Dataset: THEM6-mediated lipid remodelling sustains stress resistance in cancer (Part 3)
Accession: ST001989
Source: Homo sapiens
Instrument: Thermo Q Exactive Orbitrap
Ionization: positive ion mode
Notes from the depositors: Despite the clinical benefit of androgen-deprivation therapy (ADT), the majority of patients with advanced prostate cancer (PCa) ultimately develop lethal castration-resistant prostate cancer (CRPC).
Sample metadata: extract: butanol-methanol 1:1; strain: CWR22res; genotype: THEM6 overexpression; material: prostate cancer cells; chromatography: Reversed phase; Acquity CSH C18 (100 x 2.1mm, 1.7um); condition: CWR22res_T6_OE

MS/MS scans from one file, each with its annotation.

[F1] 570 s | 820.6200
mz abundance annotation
184.0728 100 C5H15NO4P+
820.6189 7 precursor
86.0962 2
104.1065 1
Result: C48H87NO7P+; most likely C48H86NO7P as [M+H]+. No structure assigned. Estimated probability 0.92.

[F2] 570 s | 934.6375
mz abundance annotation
657.5802 100 C43H77O4+
912.4272 7
73.0644 6 C4H9O+
815.5936 6
226.8845 6
94.0157 4
130.9017 4
Result: Fragments are those of a phosphatidylinositol. Mass fits PI 40:3, C49H89O13P, as [M+NH4]+.

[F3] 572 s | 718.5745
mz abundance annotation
184.0730 100 C5H15NO4P+
718.5726 6 precursor
577.5178 6 C37H69O4+
86.0962 1
Result: C40H81NO7P+; most likely C40H80NO7P as [M+H]+. No structure assigned. Class: Glycerophospholipids. Estimated probability 0.97.

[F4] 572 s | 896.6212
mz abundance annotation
619.5648 100 C40H75O4+
830.5293 15
633.1568 15
698.3224 12
255.9068 11
142.0393 11
218.1004 10
Result: Lipid: PI 37:1 (C46H87O13P, [M+NH4]+). Only the total of carbons and double bonds is known.

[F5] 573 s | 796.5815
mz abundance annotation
184.0729 100 C5H15NO4P+
86.0962 2
146.9814 1
613.5119 1
Result: C45H83NO8P+; most likely C45H82NO8P as [M+H]+. No structure assigned. Class: Glycerophospholipids. Estimated probability 0.99.

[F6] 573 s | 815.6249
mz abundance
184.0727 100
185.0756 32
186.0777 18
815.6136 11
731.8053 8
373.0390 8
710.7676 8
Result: Unassigned.

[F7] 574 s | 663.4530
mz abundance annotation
551.3254 100 C34H48O4P+
495.2639 73 C30H40O4P+
607.3880 61 C38H56O4P+
663.4481 40 precursor
152.8341 19
197.8852 19
109.8515 18
175.9238 17
69.0053 14
Result: Tris(2,4-di-tert-butylphenyl)phosphate, CC(C)(C)c1ccc(OP(=O)(Oc2ccc(C(C)(C)C)cc2C(C)(C)C)Oc2ccc(C(C)(C)C)cc2C(C)(C)C)c(C(C)(C)C)c1; C42H63O4P, [M+H]+. No standard was run. Estimated probability 0.90.
Structure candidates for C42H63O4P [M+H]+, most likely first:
  Tris(2,4-di-tert-butylphenyl)phosphate, CC(C)(C)c1ccc(OP(=O)(Oc2ccc(C(C)(C)C)cc2C(C)(C)C)Oc2ccc(C(C)(C)C)cc2C(C)(C)C)c(C(C)(C)C)c1, p=0.90
  none of these, p=0.10

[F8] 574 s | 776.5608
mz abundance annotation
184.0729 100 C5H15NO4P+
185.0764 24
186.0773 9
385.2730 5 C25H37O3+
86.0963 1
392.2906 1
Result: Ion formula C45H79NO7P+; adduct and structure open. Estimated probability 0.95.

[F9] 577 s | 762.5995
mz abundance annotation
184.0728 100 C5H15NO4P+
762.5959 7 precursor
185.0764 1
Result: C42H85NO8P+; most likely C42H84NO8P as [M+H]+. No structure assigned. Estimated probability 0.99.

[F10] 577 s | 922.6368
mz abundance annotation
645.5781 100 C42H77O4+
352.0721 7 C19H15NO4P+
72.0891 6
194.0841 6
98.8961 5
76.0215 5
Result: [M+NH4]+ of PI 39:2, C48H89O13P (rule-based lipid annotation).

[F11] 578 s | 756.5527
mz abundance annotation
615.5320 100 C40H71O4+
184.0729 42 C5H15NO4P+
341.3041 16 C21H41O3+
327.2867 13
481.1052 10
710.4641 9
186.8130 9
93.0693 7 C7H9+
166.9028 7
56.0607 7
68.8957 6
Result: Ion formula C42H79NO8P+; adduct and structure open. Estimated probability 1.00.

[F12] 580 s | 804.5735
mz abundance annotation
619.5640 100 C40H75O4+
184.0729 55
746.6019 10
679.8234 5
412.1300 5
85.1011 5 C6H13+
144.8570 5
305.3287 5
300.9740 5
135.1535 5
131.8342 4
69.0700 4 C5H9+
61.9544 4
Result: Fragments are those of a phosphatidylserine. Mass fits PS 37:1, C43H82NO10P, as [M+H]+.

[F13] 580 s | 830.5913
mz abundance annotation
645.5805 100 C42H77O4+
184.0727 60
579.7090 21
61.0772 17
73.9877 17 CNO3+
Result: Fragments are those of a phosphatidylserine. Mass fits PS 39:2, C45H84NO10P, as [M+H]+.

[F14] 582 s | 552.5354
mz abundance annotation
264.2685 100 C18H34N+
250.2530 75 C17H32N+
534.5193 38
268.2643 20
110.9428 16
282.2779 15 C18H36NO+
278.2844 14 C19H36N+
85.8766 13
70.0451 12
Result: [M+H]+ of Cer 35:1;O2, C35H69NO3 (rule-based lipid annotation).

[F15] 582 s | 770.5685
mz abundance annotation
184.0728 100 C5H15NO4P+
629.5494 5 C41H73O4+
86.0960 2
Result: Best ion formula, uncertain: C43H81NO8P+.

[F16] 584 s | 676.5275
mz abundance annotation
313.2725 100 C19H37O3+
364.2599 22 C18H39NO4P+
285.2426 20 C17H33O3+
420.8706 10
121.9049 10
Result: C37H75NO7P+; most likely C37H74NO7P as [M+H]+. No structure assigned. Class: Glycerophospholipids. Estimated probability 0.99.

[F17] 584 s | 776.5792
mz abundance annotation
184.0728 100 C5H15NO4P+
591.5706 60 C39H75O3+
385.2726 41 C25H37O3+
185.0761 27
71.0856 15 C5H11+
186.0768 14
57.0701 13 C4H9+
392.2894 11 C20H43NO4P+
57.0336 9 C3H5O+
85.1009 9 C6H13+
307.2964 6
313.2725 5 C19H37O3+
481.8666 4
635.5411 4
106.0495 4 C3H8NO3+
521.5438 4
324.6850 4
187.0829 4
Result: C42H83NO9P+; most likely C42H82NO9P as [M+H]+. No structure assigned. Class: Glycerophospholipids. Estimated probability 0.96.

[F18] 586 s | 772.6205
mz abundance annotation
184.0728 100 C5H15NO4P+
772.6183 6 precursor
86.0961 1
Result: C44H87NO7P+; most likely C44H86NO7P as [M+H]+. No structure assigned. Estimated probability 0.94.

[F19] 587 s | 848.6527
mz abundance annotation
184.0729 100 C5H15NO4P+
175.8925 10
114.8849 10
119.8732 9
67.9364 8
Result: [M+H]+ of PC O-42:6, C50H90NO7P (rule-based lipid annotation).

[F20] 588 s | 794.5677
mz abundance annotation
653.5482 100 C43H73O4+
184.0729 63 C5H15NO4P+
735.5278 32 C43H76O7P+
86.0963 11 C5H12N+
589.5551 9 C39H73O3+
146.9812 9
611.5310 7
81.0696 6 C6H9+
71.0857 6 C5H11+
674.1646 5
117.8376 4
91.1117 4
119.8805 4
Result: Ion formula C45H81NO8P+; adduct and structure open. Estimated probability 0.97.
